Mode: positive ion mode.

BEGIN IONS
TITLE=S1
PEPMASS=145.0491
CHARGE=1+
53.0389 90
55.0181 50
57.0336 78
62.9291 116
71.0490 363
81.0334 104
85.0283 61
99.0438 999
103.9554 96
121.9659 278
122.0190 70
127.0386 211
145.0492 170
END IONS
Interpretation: The ion is C6H9O4+. (p = 0.99). tR 2.0 min.
Assigned peaks: 53.0389 = C4H5+ (loss of C2H4O4) | 55.0181 = C3H3O+ (loss of C3H6O3) | 57.0336 = C3H5O+ (loss of C3H4O3) | 71.0490 = C4H7O+ (loss of C2H2O3) | 81.0334 = C5H5O+ (loss of CH2O2 + H2O) | 85.0283 = C4H5O2+ (loss of C2H4O2) | 99.0438 = C5H7O2+ (loss of CH2O2) | 127.0386 = C6H7O3+ (loss of H2O) | 145.0492 = C6H9O4+ precursor

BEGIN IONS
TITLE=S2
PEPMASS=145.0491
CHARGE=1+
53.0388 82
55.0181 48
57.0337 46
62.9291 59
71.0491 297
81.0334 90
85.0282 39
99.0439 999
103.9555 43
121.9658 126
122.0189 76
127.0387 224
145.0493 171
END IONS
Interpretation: The ion is C6H9O4+. (p = 1.00). tR 1.8 min.
Assigned peaks: 53.0388 = C4H5+ (loss of C2H4O4) | 55.0181 = C3H3O+ (loss of C3H6O3) | 57.0337 = C3H5O+ (loss of C3H4O3) | 71.0491 = C4H7O+ (loss of C2H2O3) | 81.0334 = C5H5O+ (loss of CH2O2 + H2O) | 99.0439 = C5H7O2+ (loss of CH2O2) | 127.0387 = C6H7O3+ (loss of H2O) | 145.0493 = C6H9O4+ precursor

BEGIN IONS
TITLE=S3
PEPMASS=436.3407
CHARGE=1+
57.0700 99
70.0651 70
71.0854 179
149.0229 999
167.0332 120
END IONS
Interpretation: Likely formula C26H42O4 ([M+NH4]+, ion C26H46NO4+). Likely class: Benzene and substituted derivatives. (p = 0.99). tR 1.8 min.
Assigned peaks: 57.0700 = C4H9+ | 71.0854 = C5H11+ | 149.0229 = C8H5O3+ | 167.0332 = C8H7O4+

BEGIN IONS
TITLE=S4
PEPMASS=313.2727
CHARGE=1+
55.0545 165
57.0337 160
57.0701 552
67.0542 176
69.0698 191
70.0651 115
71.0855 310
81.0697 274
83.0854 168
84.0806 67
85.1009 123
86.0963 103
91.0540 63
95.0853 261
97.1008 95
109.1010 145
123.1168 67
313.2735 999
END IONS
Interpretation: The ion is best explained as C19H37O3+. tR 1.8 min.
Assigned peaks: 55.0545 = C4H7+ | 57.0337 = C3H5O+ | 57.0701 = C4H9+ | 67.0542 = C5H7+ | 69.0698 = C5H9+ | 71.0855 = C5H11+ | 81.0697 = C6H9+ | 83.0854 = C6H11+ | 85.1009 = C6H13+ | 91.0540 = C7H7+ | 95.0853 = C7H11+ | 97.1008 = C7H13+ | 109.1010 = C8H13+ | 123.1168 = C9H15+ | 313.2735 = C19H37O3+ precursor

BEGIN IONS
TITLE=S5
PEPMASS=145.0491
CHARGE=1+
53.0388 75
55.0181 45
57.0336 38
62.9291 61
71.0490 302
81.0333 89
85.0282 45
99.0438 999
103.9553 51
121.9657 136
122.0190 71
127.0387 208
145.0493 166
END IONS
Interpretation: The ion is C6H9O4+. (p = 1.00). tR 1.6 min.
Assigned peaks: 53.0388 = C4H5+ (loss of C2H4O4) | 55.0181 = C3H3O+ (loss of C3H6O3) | 71.0490 = C4H7O+ (loss of C2H2O3) | 81.0333 = C5H5O+ (loss of CH2O2 + H2O) | 85.0282 = C4H5O2+ (loss of C2H4O2) | 99.0438 = C5H7O2+ (loss of CH2O2) | 127.0387 = C6H7O3+ (loss of H2O) | 145.0493 = C6H9O4+ precursor

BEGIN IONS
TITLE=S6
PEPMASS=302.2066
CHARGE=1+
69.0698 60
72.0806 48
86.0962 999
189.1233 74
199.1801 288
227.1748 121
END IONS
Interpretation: Likely formula C14H27N3O4 ([M+H]+, ion C14H28N3O4+). (p = 0.97). tR 1.7 min.
Assigned peaks: 69.0698 = C5H9+ | 72.0806 = C4H10N+ | 86.0962 = C5H12N+ | 189.1233 = C8H17N2O3+ | 199.1801 = C11H23N2O+ | 227.1748 = C12H23N2O2+ (loss of C2H5NO2)

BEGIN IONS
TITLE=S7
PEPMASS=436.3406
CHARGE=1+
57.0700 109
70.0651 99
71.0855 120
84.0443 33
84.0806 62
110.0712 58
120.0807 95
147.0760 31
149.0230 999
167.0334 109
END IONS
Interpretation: Likely formula C26H42O4 ([M+NH4]+, ion C26H46NO4+). Likely class: Benzene and substituted derivatives. (p = 0.99). tR 1.6 min.
Assigned peaks: 57.0700 = C4H9+ | 71.0855 = C5H11+ | 149.0230 = C8H5O3+ | 167.0334 = C8H7O4+

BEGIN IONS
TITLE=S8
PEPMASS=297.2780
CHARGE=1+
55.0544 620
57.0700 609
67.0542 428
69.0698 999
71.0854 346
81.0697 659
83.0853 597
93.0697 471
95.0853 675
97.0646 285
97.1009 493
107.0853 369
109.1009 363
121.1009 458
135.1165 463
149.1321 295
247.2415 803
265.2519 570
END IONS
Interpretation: Formula C19H36O2 ([M+H]+), rings plus double bonds: 2. No structure assigned. tR 1.7 min.
Assigned peaks: 55.0544 = C4H7+ | 57.0700 = C4H9+ | 67.0542 = C5H7+ | 69.0698 = C5H9+ | 71.0854 = C5H11+ | 81.0697 = C6H9+ | 83.0853 = C6H11+ | 93.0697 = C7H9+ | 95.0853 = C7H11+ | 97.0646 = C6H9O+ | 97.1009 = C7H13+ | 107.0853 = C8H11+ | 109.1009 = C8H13+ | 121.1009 = C9H13+ | 135.1165 = C10H15+ | 149.1321 = C11H17+ | 247.2415 = C18H31+ (loss of CH6O2) | 265.2519 = C18H33O+ (loss of CH4O)

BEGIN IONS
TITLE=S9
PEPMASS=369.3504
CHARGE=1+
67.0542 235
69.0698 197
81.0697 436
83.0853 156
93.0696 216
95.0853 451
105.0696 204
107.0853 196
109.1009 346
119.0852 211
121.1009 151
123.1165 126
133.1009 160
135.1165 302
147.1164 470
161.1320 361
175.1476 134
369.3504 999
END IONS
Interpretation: Level 4: C27H45+. tR 1.8 min.
Assigned peaks: 67.0542 = C5H7+ | 69.0698 = C5H9+ | 81.0697 = C6H9+ | 83.0853 = C6H11+ | 93.0696 = C7H9+ | 95.0853 = C7H11+ | 105.0696 = C8H9+ | 107.0853 = C8H11+ | 109.1009 = C8H13+ | 119.0852 = C9H11+ | 121.1009 = C9H13+ | 123.1165 = C9H15+ | 133.1009 = C10H13+ | 135.1165 = C10H15+ | 147.1164 = C11H15+ | 161.1320 = C12H17+ | 175.1476 = C13H19+ | 369.3504 = C27H45+ precursor

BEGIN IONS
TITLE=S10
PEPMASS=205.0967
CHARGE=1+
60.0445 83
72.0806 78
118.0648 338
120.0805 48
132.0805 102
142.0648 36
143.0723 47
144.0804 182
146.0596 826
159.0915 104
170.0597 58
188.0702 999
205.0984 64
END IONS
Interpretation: Tryptophan, C11H12N2O2, [M+H]+, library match (level 2). SMILES NC(Cc1c[nH]c2ccccc12)C(=O)O Could also be O=C(O)CNCc1c[nH]c2ccccc12. Belongs to Indoles and derivatives. tR 1.6 min.
Assigned peaks: 118.0648 = C8H8N+ (loss of C3H5NO2) | 132.0805 = C9H10N+ (loss of C2H3NO2) | 142.0648 = C10H8N+ (loss of CH5NO2) | 144.0804 = C10H10N+ (loss of CH3NO2) | 146.0596 = C9H8NO+ (loss of C2H5NO) | 159.0915 = C10H11N2+ (loss of CH2O2) | 170.0597 = C11H8NO+ (loss of H2O + NH3) | 188.0702 = C11H10NO2+ (loss of NH3) | 205.0984 = C11H13N2O2+ precursor

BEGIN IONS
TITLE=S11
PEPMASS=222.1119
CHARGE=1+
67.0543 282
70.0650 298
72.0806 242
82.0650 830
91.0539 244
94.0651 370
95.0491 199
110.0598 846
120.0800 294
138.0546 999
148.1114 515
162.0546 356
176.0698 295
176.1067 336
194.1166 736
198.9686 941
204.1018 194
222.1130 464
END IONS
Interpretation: The ion is C12H16NO3+. (p = 0.99). tR 1.8 min.
Candidates, with the chance of each: 0.22 CCC(C)C1C(=O)OCc2ccc(C=O)n21 as [M+H]+ | 0.06 CC(C)CC1C(=O)OCc2ccc(C=O)n21 as [M+H]+ | 0.05 1-(5-carboxypentyl)pyrraline, O=Cc1ccc(CO)n1CCCCCC(=O)O as [M+H-H2O]+ | 0.67 none of these
Assigned peaks: 67.0543 = C5H7+ | 70.0650 = C4H8N+ | 72.0806 = C4H10N+ | 82.0650 = C5H8N+ | 91.0539 = C7H7+ | 94.0651 = C6H8N+ | 95.0491 = C6H7O+ | 110.0598 = C6H8NO+ | 120.0800 = C8H10N+ | 138.0546 = C7H8NO2+ (loss of C5H8O) | 148.1114 = C10H14N+ (loss of C2H2O3) | 162.0546 = C9H8NO2+ (loss of C3H8O) | 176.0698 = C10H10NO2+ (loss of C2H6O) | 176.1067 = C11H14NO+ (loss of CH2O2) | 194.1166 = C11H16NO2+ (loss of CO) | 204.1018 = C12H14NO2+ (loss of H2O) | 222.1130 = C12H16NO3+ precursor

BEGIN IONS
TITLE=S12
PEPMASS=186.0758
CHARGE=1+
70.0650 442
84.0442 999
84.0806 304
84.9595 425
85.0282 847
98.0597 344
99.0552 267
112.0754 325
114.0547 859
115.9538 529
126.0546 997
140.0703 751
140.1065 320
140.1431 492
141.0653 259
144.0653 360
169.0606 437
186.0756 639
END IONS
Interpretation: The ion is C8H12NO4+. (p = 0.98). tR 1.8 min.
Assigned peaks: 70.0650 = C4H8N+ | 84.0442 = C4H6NO+ | 84.0806 = C5H10N+ | 85.0282 = C4H5O2+ | 98.0597 = C5H8NO+ (loss of C3H4O3) | 112.0754 = C6H10NO+ (loss of C2H2O3) | 114.0547 = C5H8NO2+ (loss of C3H4O2) | 126.0546 = C6H8NO2+ (loss of C2H4O2) | 140.0703 = C7H10NO2+ (loss of CH2O2) | 144.0653 = C6H10NO3+ (loss of C2H2O) | 186.0756 = C8H12NO4+ precursor

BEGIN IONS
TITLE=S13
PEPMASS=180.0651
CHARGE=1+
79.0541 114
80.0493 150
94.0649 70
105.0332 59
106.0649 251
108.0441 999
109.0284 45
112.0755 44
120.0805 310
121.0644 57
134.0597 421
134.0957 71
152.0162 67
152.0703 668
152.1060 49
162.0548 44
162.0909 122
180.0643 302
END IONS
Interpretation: The ion is C9H10NO3+. (p = 1.00). tR 1.9 min.
Candidates, with the chance of each: 0.04 alapyridaine, CC(C(=O)[O-])[n+]1cc(O)ccc1CO as [M+H-H2O]+ | 0.04 2-[2-formyl-5-(hydroxymethyl)pyrrol-1-yl]propanoic acid, CC(C(=O)O)n1c(C=O)ccc1CO as [M+H-H2O]+ (in silico) | 0.03 CC1C(=O)OCc2ccc(C=O)n21 as [M+H]+ | 0.89 none of these
Assigned peaks: 79.0541 = C6H7+ | 80.0493 = C5H6N+ | 94.0649 = C6H8N+ (loss of C3H2O3) | 105.0332 = C7H5O+ (loss of C2H5NO2) | 106.0649 = C7H8N+ (loss of C2H2O3) | 108.0441 = C6H6NO+ (loss of C3H4O2) | 109.0284 = C6H5O2+ (loss of C3H5NO) | 121.0644 = C8H9O+ (loss of CHNO2) | 134.0597 = C8H8NO+ (loss of CH2O2) | 152.0703 = C8H10NO2+ (loss of CO) | 162.0548 = C9H8NO2+ (loss of H2O) | 180.0643 = C9H10NO3+ precursor

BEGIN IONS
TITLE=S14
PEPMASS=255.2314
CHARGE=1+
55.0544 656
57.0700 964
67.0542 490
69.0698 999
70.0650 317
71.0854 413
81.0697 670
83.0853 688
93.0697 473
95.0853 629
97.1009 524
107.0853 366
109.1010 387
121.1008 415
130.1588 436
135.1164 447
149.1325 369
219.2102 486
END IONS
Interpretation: Neutral formula C16H32O3 ([M+H-H2O]+); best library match 16-hydroxypalmitic acid, SMILES O=C(O)CCCCCCCCCCCCCCCO. The spectrum does not place double bonds or branches. Class: Fatty Acyls. tR 1.7 min.
Assigned peaks: 55.0544 = C4H7+ | 57.0700 = C4H9+ | 67.0542 = C5H7+ | 69.0698 = C5H9+ | 71.0854 = C5H11+ | 81.0697 = C6H9+ | 83.0853 = C6H11+ | 93.0697 = C7H9+ | 95.0853 = C7H11+ | 97.1009 = C7H13+ | 107.0853 = C8H11+ | 109.1010 = C8H13+ | 121.1008 = C9H13+ | 135.1164 = C10H15+ | 219.2102 = C16H27+ (loss of 2 H2O)

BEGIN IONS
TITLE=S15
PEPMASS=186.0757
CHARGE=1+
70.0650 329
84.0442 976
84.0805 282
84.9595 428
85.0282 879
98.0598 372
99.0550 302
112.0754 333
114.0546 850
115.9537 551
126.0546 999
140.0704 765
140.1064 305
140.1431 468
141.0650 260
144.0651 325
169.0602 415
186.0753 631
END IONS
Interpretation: The ion is C8H12NO4+. (p = 1.00). tR 1.6 min.
Assigned peaks: 70.0650 = C4H8N+ | 84.0442 = C4H6NO+ | 84.0805 = C5H10N+ | 85.0282 = C4H5O2+ | 98.0598 = C5H8NO+ (loss of C3H4O3) | 112.0754 = C6H10NO+ (loss of C2H2O3) | 114.0546 = C5H8NO2+ (loss of C3H4O2) | 126.0546 = C6H8NO2+ (loss of C2H4O2) | 140.0704 = C7H10NO2+ (loss of CH2O2) | 144.0651 = C6H10NO3+ (loss of C2H2O) | 186.0753 = C8H12NO4+ precursor

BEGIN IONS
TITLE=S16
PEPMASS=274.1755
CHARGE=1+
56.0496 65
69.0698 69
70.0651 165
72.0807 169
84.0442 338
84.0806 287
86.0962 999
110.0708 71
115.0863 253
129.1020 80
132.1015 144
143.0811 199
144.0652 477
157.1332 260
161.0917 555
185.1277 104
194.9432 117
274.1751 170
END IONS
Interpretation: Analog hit: isoleucyl-lysine | CCC(C)C(N)C(=O)NC(CCCCN)C(=O)O | [M+H]+ | delta +13.9793 | +O -H2. So [M+H]+ of C12H23N3O4. The link is tentative. tR 1.6 min.
Assigned peaks: 56.0496 = C3H6N+ | 69.0698 = C5H9+ | 70.0651 = C4H8N+ | 72.0807 = C4H10N+ | 84.0442 = C4H6NO+ | 84.0806 = C5H10N+ | 86.0962 = C5H12N+ | 115.0863 = C5H11N2O+ | 129.1020 = C6H13N2O+ | 132.1015 = C6H14NO2+ | 143.0811 = C6H11N2O2+ | 144.0652 = C6H10NO3+ | 161.0917 = C6H13N2O3+ | 274.1751 = C12H24N3O4+ precursor

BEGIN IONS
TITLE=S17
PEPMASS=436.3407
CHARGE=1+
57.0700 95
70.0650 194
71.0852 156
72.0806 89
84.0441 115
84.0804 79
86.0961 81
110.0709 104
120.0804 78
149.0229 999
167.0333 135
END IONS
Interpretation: Likely formula C26H42O4 ([M+NH4]+, ion C26H46NO4+). Likely class: Benzene and substituted derivatives. (p = 0.99). tR 2.0 min.
Assigned peaks: 57.0700 = C4H9+ | 71.0852 = C5H11+ | 149.0229 = C8H5O3+ | 167.0333 = C8H7O4+

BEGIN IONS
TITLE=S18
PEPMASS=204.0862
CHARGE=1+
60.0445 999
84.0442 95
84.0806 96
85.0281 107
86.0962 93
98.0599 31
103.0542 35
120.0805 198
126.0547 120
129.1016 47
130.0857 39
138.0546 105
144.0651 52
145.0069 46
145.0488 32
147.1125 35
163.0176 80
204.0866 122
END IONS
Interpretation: The ion is C8H14NO5+. (p = 0.99). tR 1.9 min.
Assigned peaks: 60.0445 = C2H6NO+ | 84.0442 = C4H6NO+ | 84.0806 = C5H10N+ | 85.0281 = C4H5O2+ | 86.0962 = C5H12N+ | 126.0547 = C6H8NO2+ (loss of C2H6O3) | 138.0546 = C7H8NO2+ (loss of CH6O3) | 144.0651 = C6H10NO3+ (loss of C2H4O2) | 204.0866 = C8H14NO5+ precursor

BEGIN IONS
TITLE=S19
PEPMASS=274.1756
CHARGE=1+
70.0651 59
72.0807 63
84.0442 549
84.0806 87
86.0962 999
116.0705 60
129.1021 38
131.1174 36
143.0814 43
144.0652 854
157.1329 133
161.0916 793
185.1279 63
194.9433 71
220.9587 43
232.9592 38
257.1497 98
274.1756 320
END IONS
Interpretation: Likely formula C12H23N3O4 ([M+H]+, ion C12H24N3O4+). Likely class: Carboxylic acids and derivatives. (p = 0.99). tR 1.8 min.
Candidates for C12H23N3O4 [M+H]+, with the chance of each: 0.13 COC(=O)C(CCC(N)=O)NC(=O)C(N)CC(C)C (in silico) | 0.05 CCC(C)C(N)C(=O)NC(CCC(N)=O)C(=O)OC (in silico) | 0.82 none of these
Assigned peaks: 70.0651 = C4H8N+ | 72.0807 = C4H10N+ | 84.0442 = C4H6NO+ | 84.0806 = C5H10N+ | 86.0962 = C5H12N+ | 116.0705 = C5H10NO2+ | 143.0814 = C6H11N2O2+ | 144.0652 = C6H10NO3+ | 157.1329 = C8H17N2O+ | 161.0916 = C6H13N2O3+ | 185.1279 = C9H17N2O2+ (loss of C3H7NO2) | 257.1497 = C12H21N2O4+ (loss of NH3) | 274.1756 = C12H24N3O4+ precursor

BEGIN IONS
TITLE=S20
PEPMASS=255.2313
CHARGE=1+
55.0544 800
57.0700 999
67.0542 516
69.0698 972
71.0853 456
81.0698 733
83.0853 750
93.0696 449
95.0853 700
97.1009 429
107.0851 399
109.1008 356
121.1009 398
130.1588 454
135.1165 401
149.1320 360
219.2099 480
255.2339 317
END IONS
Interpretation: 16-hydroxypalmitic acid, C16H32O3, [M+H-H2O]+, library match (level 2). SMILES O=C(O)CCCCCCCCCCCCCCCO The spectrum does not place double bonds or branches. tR 1.5 min.
Assigned peaks: 55.0544 = C4H7+ | 57.0700 = C4H9+ | 67.0542 = C5H7+ | 69.0698 = C5H9+ | 71.0853 = C5H11+ | 81.0698 = C6H9+ | 83.0853 = C6H11+ | 93.0696 = C7H9+ | 95.0853 = C7H11+ | 97.1009 = C7H13+ | 107.0851 = C8H11+ | 109.1008 = C8H13+ | 121.1009 = C9H13+ | 135.1165 = C10H15+ | 219.2099 = C16H27+ (loss of 2 H2O) | 255.2339 = C16H31O2+ precursor

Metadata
Acquired on: Q Exactive
Preparation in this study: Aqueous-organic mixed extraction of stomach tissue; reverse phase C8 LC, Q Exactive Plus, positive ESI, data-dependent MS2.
Run type: pooled QC
Method: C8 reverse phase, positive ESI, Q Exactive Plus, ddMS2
Data set: Mice GIMap Stomach Positive
